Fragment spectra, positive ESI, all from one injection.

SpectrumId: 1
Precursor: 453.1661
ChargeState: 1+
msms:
  409.175: 0.024
  407.161: 0.099  # C23H23N2O5+ (CH2O2 lost)
  363.171: 0.025
  362.139: 0.070  # C22H20NO4+ (C2H5NO3 lost)
  345.160: 0.033
  261.095: 0.034
  260.092: 0.673  # C14H14NO4+
  242.082: 0.125  # C14H12NO3+
  232.097: 0.128  # C13H14NO3+
  216.103: 0.137  # C13H14NO2+
  215.090: 0.026
  214.086: 0.300  # C13H12NO2+
  199.095: 0.037
  198.091: 0.567  # C13H12NO+
  196.076: 0.039
  170.097: 0.061  # C12H12N+
  168.029: 0.024
  167.090: 0.029
  166.087: 0.484  # C9H12NO2+
  121.084: 0.033
  120.081: 1.000
  103.054: 0.023
Call: C24H25N2O7+; most likely C24H24N2O7 as [M+H]+. No structure assigned. Class: Carboxylic acids and derivatives. (p = 0.95). RT = 316 s

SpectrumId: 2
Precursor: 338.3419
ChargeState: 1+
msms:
  338.342: 1.000  # C22H44NO+ (precursor)
  321.316: 0.492  # C22H41O+ (NH3 lost)
  303.305: 0.380  # C22H39+ (H2O + NH3 lost)
  209.079: 0.236
  191.180: 0.089
  177.164: 0.116  # C13H21+
  163.148: 0.144  # C12H19+
  156.138: 0.093  # C9H18NO+
  149.133: 0.262  # C11H17+
  142.123: 0.098  # C8H16NO+
  137.133: 0.122  # C10H17+
  135.117: 0.336  # C10H15+
  128.107: 0.182  # C7H14NO+
  125.133: 0.099  # C9H17+
  125.096: 0.100
  123.117: 0.161  # C9H15+
  121.101: 0.163  # C9H13+
  114.092: 0.167  # C6H12NO+
  111.117: 0.239  # C8H15+
  111.081: 0.143
  109.101: 0.292  # C8H13+
  100.076: 0.105
Call: Level 3: C22H43NO | [M+H]+ | FA 22:1 amide or isomer. Compound class: fatty acid amide. RT = 503 s

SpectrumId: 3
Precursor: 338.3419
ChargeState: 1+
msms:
  338.342: 1.000  # C22H44NO+ (precursor)
  321.316: 0.529  # C22H41O+ (NH3 lost)
  303.305: 0.465  # C22H39+ (H2O + NH3 lost)
  198.186: 0.070  # C12H24NO+
  163.148: 0.156  # C12H19+
  156.139: 0.083  # C9H18NO+
  149.133: 0.257  # C11H17+
  142.123: 0.102  # C8H16NO+
  139.112: 0.083  # C9H15O+
  137.133: 0.081  # C10H17+
  135.117: 0.308  # C10H15+
  128.107: 0.150  # C7H14NO+
  125.133: 0.099  # C9H17+
  125.096: 0.078
  123.117: 0.149  # C9H15+
  121.101: 0.186  # C9H13+
  114.091: 0.190  # C6H12NO+
  111.117: 0.229  # C8H15+
  111.081: 0.110
  109.101: 0.208  # C8H13+
  107.086: 0.086
  100.076: 0.128
Call: FA 22:1 amide, C22H43NO, [M+H]+ (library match). The chain is known only by its carbons and double bonds. Compound class: fatty acid amide. RT = 539 s

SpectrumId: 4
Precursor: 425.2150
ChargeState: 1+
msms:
  425.215: 0.905  # C20H34NaO8+ (precursor)
  351.178: 0.125  # C17H28NaO6+ (C3H6O2 lost)
  295.152: 0.458  # C14H24NaO5+
  293.136: 0.085  # C14H22NaO5+
  255.121: 0.112  # C11H20NaO5+
  253.105: 0.090  # C11H18NaO5+
  251.126: 0.130  # C12H20NaO4+
  237.110: 0.712  # C11H18NaO4+
  235.131: 0.121  # C12H20NaO3+
  223.094: 0.146  # C10H16NaO4+
  209.079: 0.154  # C9H14NaO4+
  195.099: 0.216  # C9H16NaO3+
  193.084: 0.164  # C9H14NaO3+
  181.083: 0.396  # C8H14NaO3+
  179.104: 0.088  # C9H16NaO2+
  179.068: 0.119  # C8H12NaO3+
  177.089: 0.154  # C9H14NaO2+
  165.053: 0.088  # C7H10NaO3+
  163.073: 0.100  # C8H12NaO2+
  151.073: 0.111  # C7H12NaO2+
  137.057: 0.444  # C6H10NaO2+
  123.042: 1.000  # C5H8NaO2+
Call: C20H34NaO8+; most likely C20H34O8 as [M+Na]+. No structure assigned. (p = 0.91). RT = 618 s

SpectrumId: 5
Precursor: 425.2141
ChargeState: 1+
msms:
  425.215: 1.000  # C20H34NaO8+ (precursor)
  351.179: 0.116  # C17H28NaO6+ (C3H6O2 lost)
  311.147: 0.065  # C14H24NaO6+
  295.152: 0.317  # C14H24NaO5+
  293.137: 0.082  # C14H22NaO5+
  251.125: 0.089  # C12H20NaO4+
  237.110: 0.395  # C11H18NaO4+
  235.131: 0.120  # C12H20NaO3+
  223.094: 0.092  # C10H16NaO4+
  209.078: 0.072  # C9H14NaO4+
  197.078: 0.072  # C8H14NaO4+
  195.099: 0.218  # C9H16NaO3+
  193.084: 0.161  # C9H14NaO3+
  181.084: 0.290  # C8H14NaO3+
  179.104: 0.081  # C9H16NaO2+
  179.068: 0.177  # C8H12NaO3+
  177.089: 0.160  # C9H14NaO2+
  163.073: 0.085  # C8H12NaO2+
  151.073: 0.075  # C7H12NaO2+
  137.058: 0.365  # C6H10NaO2+
  123.042: 0.686  # C5H8NaO2+
  121.063: 0.084  # C6H10NaO+
Call: C20H34NaO8+; most likely C20H34O8 as [M+Na]+. No structure assigned. (p = 0.91). RT = 559 s

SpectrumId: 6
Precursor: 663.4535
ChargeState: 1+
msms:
  663.458: 0.024  # C42H64O4P+ (precursor)
  608.396: 0.066
  607.392: 0.247  # C38H56O4P+ (C4H8 lost)
  552.333: 0.162
  551.329: 0.753  # C34H48O4P+
  523.474: 0.025
  496.270: 0.135
  495.266: 1.000  # C30H40O4P+
  440.207: 0.010
  439.204: 0.118  # C26H32O4P+
  383.141: 0.022  # C22H24O4P+
  314.222: 0.012
  139.075: 0.013
  123.081: 0.021
Call: C42H63O4P, seen as [M+H]+. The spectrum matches Tris(2,4-di-tert-butylphenyl)phosphate, c1cc(OP(=O)(Oc2ccc(C(C)(C)C)cc2C(C)(C)C)Oc2ccc(C(C)(C)C)cc2C(C)(C)C)c(C(C)(C)C)cc1C(C)(C)C (MSI level 2). A positional isomer or stereoisomer could give the same spectrum. (Organic acids and derivatives / Organic phosphoric acids and derivatives). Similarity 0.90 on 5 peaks. RT = 522 s

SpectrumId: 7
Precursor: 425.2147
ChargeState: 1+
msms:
  425.215: 1.000  # C20H34NaO8+ (precursor)
  365.193: 0.084  # C18H30NaO6+ (C2H4O2 lost)
  351.178: 0.116  # C17H28NaO6+ (C3H6O2 lost)
  307.152: 0.097  # C15H24NaO5+
  295.152: 0.418  # C14H24NaO5+
  293.136: 0.131  # C14H22NaO5+
  267.120: 0.085  # C12H20NaO5+
  253.104: 0.124  # C11H18NaO5+
  239.089: 0.082  # C10H16NaO5+
  237.110: 0.598  # C11H18NaO4+
  223.094: 0.153  # C10H16NaO4+
  209.079: 0.120  # C9H14NaO4+
  195.099: 0.168  # C9H16NaO3+
  193.084: 0.118  # C9H14NaO3+
  181.084: 0.333  # C8H14NaO3+
  179.105: 0.085  # C9H16NaO2+
  179.068: 0.215  # C8H12NaO3+
  177.089: 0.159  # C9H14NaO2+
  151.073: 0.090  # C7H12NaO2+
  137.057: 0.407  # C6H10NaO2+
  123.042: 0.865  # C5H8NaO2+
  121.063: 0.084  # C6H10NaO+
Call: C20H34NaO8+; most likely C20H34O8 as [M+Na]+. No structure assigned. (p = 0.91). RT = 591 s

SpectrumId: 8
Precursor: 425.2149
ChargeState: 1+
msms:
  425.214: 1.000  # C20H34NaO8+ (precursor)
  351.178: 0.161  # C17H28NaO6+ (C3H6O2 lost)
  295.152: 0.467  # C14H24NaO5+
  255.120: 0.113  # C11H20NaO5+
  251.125: 0.163  # C12H20NaO4+
  238.113: 0.094
  237.110: 0.661  # C11H18NaO4+
  235.131: 0.103  # C12H20NaO3+
  223.094: 0.139  # C10H16NaO4+
  209.078: 0.230  # C9H14NaO4+
  197.079: 0.128  # C8H14NaO4+
  195.099: 0.198  # C9H16NaO3+
  193.084: 0.249  # C9H14NaO3+
  181.084: 0.461  # C8H14NaO3+
  179.104: 0.203  # C9H16NaO2+
  179.068: 0.226  # C8H12NaO3+
  177.089: 0.277  # C9H14NaO2+
  163.073: 0.112  # C8H12NaO2+
  137.057: 0.577  # C6H10NaO2+
  125.021: 0.098  # C4H6NaO3+
  123.042: 0.937  # C5H8NaO2+
  121.063: 0.115  # C6H10NaO+
Call: C20H34NaO8+; most likely C20H34O8 as [M+Na]+. No structure assigned. (p = 0.91). RT = 583 s

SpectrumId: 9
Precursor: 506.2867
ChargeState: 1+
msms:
  488.276: 0.019
  375.192: 0.045  # C20H27N2O5+
  329.186: 0.013
  279.170: 0.013
  263.111: 0.081
  262.108: 1.000  # C14H16NO4+
  246.190: 0.033
  245.186: 0.434  # C12H25N2O3+
  244.097: 0.055  # C14H14NO3+
  235.116: 0.035
  234.113: 0.485  # C13H16NO3+
  233.165: 0.026
  228.123: 0.026
  216.102: 0.051  # C13H14NO2+
  212.071: 0.013
  199.181: 0.033
  182.117: 0.024
  132.102: 0.036
  123.081: 0.018
  121.084: 0.023
  120.081: 0.503
  115.039: 0.012
Call: C26H40N3O7+; most likely C26H39N3O7 as [M+H]+. No structure assigned. Class: Polypeptides. (p = 0.91). RT = 313 s

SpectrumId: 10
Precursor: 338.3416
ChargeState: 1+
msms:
  338.342: 1.000  # C22H44NO+ (precursor)
  322.318: 0.065
  321.315: 0.419  # C22H41O+ (NH3 lost)
  303.305: 0.429  # C22H39+ (H2O + NH3 lost)
  298.311: 0.178
  212.201: 0.068  # C13H26NO+
  191.179: 0.074
  177.164: 0.089  # C13H21+
  163.148: 0.109  # C12H19+
  149.132: 0.175  # C11H17+
  142.123: 0.103  # C8H16NO+
  137.133: 0.075  # C10H17+
  135.117: 0.266  # C10H15+
  125.096: 0.096  # C8H13O+
  123.117: 0.120  # C9H15+
  121.101: 0.188  # C9H13+
  114.091: 0.162  # C6H12NO+
  111.117: 0.215  # C8H15+
  111.080: 0.123  # C7H11O+
  109.101: 0.305  # C8H13+
  107.086: 0.121  # C8H11+
  100.076: 0.119  # C5H10NO+
Call: Level 3: C22H43NO | [M+H]+ | FA 22:1 amide or isomer. The chain is known only by its carbons and double bonds. Belongs to fatty acid amide. RT = 523 s

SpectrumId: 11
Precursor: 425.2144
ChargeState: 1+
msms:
  425.214: 1.000  # C20H34NaO8+ (precursor)
  351.179: 0.098  # C17H28NaO6+ (C3H6O2 lost)
  295.152: 0.490  # C14H24NaO5+
  293.136: 0.191  # C14H22NaO5+
  267.121: 0.091  # C12H20NaO5+
  253.105: 0.162  # C11H18NaO5+
  251.089: 0.088  # C11H16NaO5+
  237.110: 0.860  # C11H18NaO4+
  235.131: 0.202  # C12H20NaO3+
  223.094: 0.149  # C10H16NaO4+
  209.079: 0.171  # C9H14NaO4+
  197.078: 0.126  # C8H14NaO4+
  195.099: 0.364  # C9H16NaO3+
  193.084: 0.255  # C9H14NaO3+
  181.084: 0.452  # C8H14NaO3+
  179.104: 0.143  # C9H16NaO2+
  179.068: 0.265  # C8H12NaO3+
  177.089: 0.209  # C9H14NaO2+
  163.073: 0.120  # C8H12NaO2+
  137.058: 0.528  # C6H10NaO2+
  123.042: 0.989  # C5H8NaO2+
  121.062: 0.116  # C6H10NaO+
Call: C20H34NaO8+; most likely C20H34O8 as [M+Na]+. No structure assigned. (p = 0.92). RT = 639 s

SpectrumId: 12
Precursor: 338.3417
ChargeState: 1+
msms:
  338.342: 1.000  # C22H44NO+ (precursor)
  321.316: 0.520  # C22H41O+ (NH3 lost)
  303.305: 0.510  # C22H39+ (H2O + NH3 lost)
  177.164: 0.095  # C13H21+
  163.148: 0.157  # C12H19+
  156.139: 0.077  # C9H18NO+
  149.133: 0.239  # C11H17+
  142.123: 0.097  # C8H16NO+
  139.112: 0.100  # C9H15O+
  137.133: 0.081  # C10H17+
  135.117: 0.287  # C10H15+
  128.107: 0.151  # C7H14NO+
  125.133: 0.092  # C9H17+
  125.096: 0.107
  123.117: 0.154  # C9H15+
  121.101: 0.187  # C9H13+
  114.091: 0.184  # C6H12NO+
  111.117: 0.265  # C8H15+
  111.081: 0.120
  109.101: 0.235  # C8H13+
  107.086: 0.093
  100.076: 0.115
Call: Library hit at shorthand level: FA 22:1 amide | C22H43NO | [M+H]+. Belongs to fatty acid amide. RT = 534 s

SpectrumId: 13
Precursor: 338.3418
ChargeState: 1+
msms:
  338.342: 1.000  # C22H44NO+ (precursor)
  321.316: 0.403  # C22H41O+ (NH3 lost)
  303.305: 0.435  # C22H39+ (H2O + NH3 lost)
  298.311: 0.083
  209.079: 0.198
  163.148: 0.136  # C12H19+
  149.133: 0.194  # C11H17+
  142.123: 0.088  # C8H16NO+
  139.112: 0.082  # C9H15O+
  137.133: 0.094  # C10H17+
  135.117: 0.245  # C10H15+
  128.107: 0.149  # C7H14NO+
  125.133: 0.097  # C9H17+
  125.096: 0.100
  123.117: 0.169  # C9H15+
  121.101: 0.209  # C9H13+
  114.091: 0.144  # C6H12NO+
  111.117: 0.244  # C8H15+
  111.081: 0.107
  109.101: 0.241  # C8H13+
  107.086: 0.085
  100.076: 0.128
Call: Tentative: FA 22:1 amide (C22H43NO, [M+H]+). The chain is known only by its carbons and double bonds. Belongs to fatty acid amide. RT = 508 s

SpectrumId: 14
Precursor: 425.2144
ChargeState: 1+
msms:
  425.215: 1.000  # C20H34NaO8+ (precursor)
  351.177: 0.112  # C17H28NaO6+ (C3H6O2 lost)
  311.147: 0.102  # C14H24NaO6+
  295.152: 0.417  # C14H24NaO5+
  293.137: 0.083  # C14H22NaO5+
  255.121: 0.071  # C11H20NaO5+
  251.126: 0.074  # C12H20NaO4+
  239.089: 0.097  # C10H16NaO5+
  237.110: 0.597  # C11H18NaO4+
  223.094: 0.148  # C10H16NaO4+
  209.079: 0.145  # C9H14NaO4+
  195.099: 0.207  # C9H16NaO3+
  193.084: 0.170  # C9H14NaO3+
  181.084: 0.415  # C8H14NaO3+
  179.104: 0.090  # C9H16NaO2+
  179.068: 0.177  # C8H12NaO3+
  177.089: 0.137  # C9H14NaO2+
  165.052: 0.083  # C7H10NaO3+
  163.073: 0.109  # C8H12NaO2+
  151.073: 0.105  # C7H12NaO2+
  137.058: 0.398  # C6H10NaO2+
  123.042: 0.846  # C5H8NaO2+
Call: C20H34NaO8+; most likely C20H34O8 as [M+Na]+. No structure assigned. (p = 0.90). RT = 596 s

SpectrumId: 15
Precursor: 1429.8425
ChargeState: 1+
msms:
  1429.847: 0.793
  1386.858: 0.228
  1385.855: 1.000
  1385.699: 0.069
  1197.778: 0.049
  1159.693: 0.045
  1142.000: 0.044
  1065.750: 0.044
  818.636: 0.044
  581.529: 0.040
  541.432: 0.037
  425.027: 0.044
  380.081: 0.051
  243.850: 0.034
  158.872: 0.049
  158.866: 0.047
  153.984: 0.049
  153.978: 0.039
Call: No confident match or formula. RT = 559 s

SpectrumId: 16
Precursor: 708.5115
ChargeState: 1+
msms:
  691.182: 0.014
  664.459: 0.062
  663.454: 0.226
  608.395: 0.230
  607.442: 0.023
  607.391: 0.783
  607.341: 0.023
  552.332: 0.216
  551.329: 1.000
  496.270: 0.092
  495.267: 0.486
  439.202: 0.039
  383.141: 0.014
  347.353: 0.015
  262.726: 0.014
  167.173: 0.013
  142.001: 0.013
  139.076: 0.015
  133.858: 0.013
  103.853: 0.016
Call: Not annotated. RT = 526 s

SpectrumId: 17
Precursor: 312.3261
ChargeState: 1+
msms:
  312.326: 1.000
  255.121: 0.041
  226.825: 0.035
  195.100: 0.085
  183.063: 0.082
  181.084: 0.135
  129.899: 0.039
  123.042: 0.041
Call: No confident match or formula. RT = 533 s

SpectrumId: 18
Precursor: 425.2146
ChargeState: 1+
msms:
  425.215: 1.000  # C20H34NaO8+ (precursor)
  365.193: 0.097  # C18H30NaO6+ (C2H4O2 lost)
  351.178: 0.141  # C17H28NaO6+ (C3H6O2 lost)
  295.152: 0.476  # C14H24NaO5+
  293.137: 0.115  # C14H22NaO5+
  253.105: 0.175  # C11H18NaO5+
  251.126: 0.098  # C12H20NaO4+
  237.110: 0.622  # C11H18NaO4+
  235.131: 0.123  # C12H20NaO3+
  223.095: 0.108  # C10H16NaO4+
  209.079: 0.143  # C9H14NaO4+
  197.078: 0.101  # C8H14NaO4+
  195.100: 0.202  # C9H16NaO3+
  193.084: 0.150  # C9H14NaO3+
  181.084: 0.421  # C8H14NaO3+
  179.105: 0.118  # C9H16NaO2+
  179.068: 0.229  # C8H12NaO3+
  177.089: 0.166  # C9H14NaO2+
  151.073: 0.117  # C7H12NaO2+
  137.058: 0.501  # C6H10NaO2+
  123.042: 0.842  # C5H8NaO2+
  121.062: 0.096  # C6H10NaO+
Call: C20H34NaO8+; most likely C20H34O8 as [M+Na]+. No structure assigned. (p = 0.92). RT = 628 s

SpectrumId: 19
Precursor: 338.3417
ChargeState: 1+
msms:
  338.342: 1.000  # C22H44NO+ (precursor)
  322.319: 0.079
  321.316: 0.434  # C22H41O+ (NH3 lost)
  304.308: 0.079
  303.305: 0.455  # C22H39+ (H2O + NH3 lost)
  209.079: 0.193
  177.164: 0.106  # C13H21+
  163.148: 0.138  # C12H19+
  156.138: 0.086  # C9H18NO+
  149.133: 0.245  # C11H17+
  139.112: 0.111  # C9H15O+
  135.117: 0.240  # C10H15+
  128.107: 0.104  # C7H14NO+
  125.133: 0.099  # C9H17+
  123.117: 0.173  # C9H15+
  121.101: 0.183  # C9H13+
  114.091: 0.152  # C6H12NO+
  111.117: 0.252  # C8H15+
  111.081: 0.156
  109.101: 0.292  # C8H13+
  107.086: 0.103
  100.076: 0.120
Call: Level 3: C22H43NO | [M+H]+ | FA 22:1 amide or isomer. The chain is known only by its carbons and double bonds. Belongs to fatty acid amide. RT = 498 s

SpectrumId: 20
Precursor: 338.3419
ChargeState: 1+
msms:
  338.342: 1.000  # C22H44NO+ (precursor)
  321.315: 0.506  # C22H41O+ (NH3 lost)
  303.305: 0.409  # C22H39+ (H2O + NH3 lost)
  297.131: 0.065
  209.079: 0.194
  177.164: 0.092  # C13H21+
  163.148: 0.154  # C12H19+
  156.139: 0.065  # C9H18NO+
  149.133: 0.238  # C11H17+
  142.123: 0.084  # C8H16NO+
  139.112: 0.057  # C9H15O+
  135.117: 0.242  # C10H15+
  128.107: 0.117  # C7H14NO+
  125.132: 0.092  # C9H17+
  125.096: 0.085
  123.117: 0.126  # C9H15+
  121.101: 0.198  # C9H13+
  114.092: 0.110  # C6H12NO+
  111.117: 0.258  # C8H15+
  111.080: 0.095
  109.101: 0.201  # C8H13+
  100.076: 0.083
Call: Tentative: FA 22:1 amide (C22H43NO, [M+H]+). Class: fatty acid amide. RT = 544 s

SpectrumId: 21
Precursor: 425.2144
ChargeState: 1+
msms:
  425.215: 0.992  # C20H34NaO8+ (precursor)
  351.178: 0.144  # C17H28NaO6+ (C3H6O2 lost)
  311.146: 0.106  # C14H24NaO6+
  295.152: 0.526  # C14H24NaO5+
  293.136: 0.125  # C14H22NaO5+
  255.121: 0.143  # C11H20NaO5+
  253.105: 0.101  # C11H18NaO5+
  251.126: 0.099  # C12H20NaO4+
  239.089: 0.110  # C10H16NaO5+
  237.110: 0.779  # C11H18NaO4+
  235.131: 0.133  # C12H20NaO3+
  223.094: 0.165  # C10H16NaO4+
  209.078: 0.161  # C9H14NaO4+
  197.079: 0.126  # C8H14NaO4+
  195.100: 0.340  # C9H16NaO3+
  193.084: 0.223  # C9H14NaO3+
  181.084: 0.401  # C8H14NaO3+
  179.104: 0.125  # C9H16NaO2+
  179.068: 0.188  # C8H12NaO3+
  177.089: 0.181  # C9H14NaO2+
  137.057: 0.465  # C6H10NaO2+
  123.042: 1.000  # C5H8NaO2+
Call: C20H34NaO8+; most likely C20H34O8 as [M+Na]+. No structure assigned. (p = 0.91). RT = 623 s

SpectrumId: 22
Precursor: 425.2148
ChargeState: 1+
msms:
  425.215: 1.000  # C20H34NaO8+ (precursor)
  351.178: 0.191  # C17H28NaO6+ (C3H6O2 lost)
  295.152: 0.460  # C14H24NaO5+
  293.136: 0.171  # C14H22NaO5+
  255.121: 0.097  # C11H20NaO5+
  253.105: 0.114  # C11H18NaO5+
  237.110: 0.777  # C11H18NaO4+
  235.131: 0.190  # C12H20NaO3+
  223.094: 0.168  # C10H16NaO4+
  209.078: 0.230  # C9H14NaO4+
  207.099: 0.127  # C10H16NaO3+
  197.079: 0.162  # C8H14NaO4+
  195.100: 0.284  # C9H16NaO3+
  193.084: 0.207  # C9H14NaO3+
  181.084: 0.464  # C8H14NaO3+
  179.068: 0.217  # C8H12NaO3+
  177.089: 0.291  # C9H14NaO2+
  165.052: 0.102  # C7H10NaO3+
  137.058: 0.550  # C6H10NaO2+
  124.045: 0.104
  123.042: 0.907  # C5H8NaO2+
  121.062: 0.130  # C6H10NaO+
Call: C20H34NaO8+; most likely C20H34O8 as [M+Na]+. No structure assigned. (p = 0.92). RT = 610 s

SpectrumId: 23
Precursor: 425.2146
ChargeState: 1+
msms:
  425.215: 1.000  # C20H34NaO8+ (precursor)
  351.178: 0.165  # C17H28NaO6+ (C3H6O2 lost)
  311.147: 0.080  # C14H24NaO6+
  295.152: 0.485  # C14H24NaO5+
  293.135: 0.134  # C14H22NaO5+
  253.105: 0.088  # C11H18NaO5+
  251.126: 0.099  # C12H20NaO4+
  237.110: 0.655  # C11H18NaO4+
  235.130: 0.084  # C12H20NaO3+
  223.094: 0.120  # C10H16NaO4+
  209.079: 0.175  # C9H14NaO4+
  197.078: 0.153  # C8H14NaO4+
  195.099: 0.281  # C9H16NaO3+
  193.084: 0.216  # C9H14NaO3+
  183.063: 0.097  # C7H12NaO4+
  181.084: 0.384  # C8H14NaO3+
  179.068: 0.140  # C8H12NaO3+
  177.088: 0.182  # C9H14NaO2+
  163.073: 0.123  # C8H12NaO2+
  137.058: 0.476  # C6H10NaO2+
  123.042: 0.846  # C5H8NaO2+
  121.062: 0.095  # C6H10NaO+
Call: C20H34NaO8+; most likely C20H34O8 as [M+Na]+. No structure assigned. (p = 0.91). RT = 633 s

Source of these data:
Instrument: Q Exactive
Study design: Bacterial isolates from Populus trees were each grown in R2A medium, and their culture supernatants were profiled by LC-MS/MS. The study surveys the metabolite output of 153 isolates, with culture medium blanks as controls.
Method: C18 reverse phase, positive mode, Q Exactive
Run type: medium control
Extract: methanol-water (1:1)
Study: Populus trees 153 microbial isolates
Keywords: Populus tree, Plant-microbiome
Accession: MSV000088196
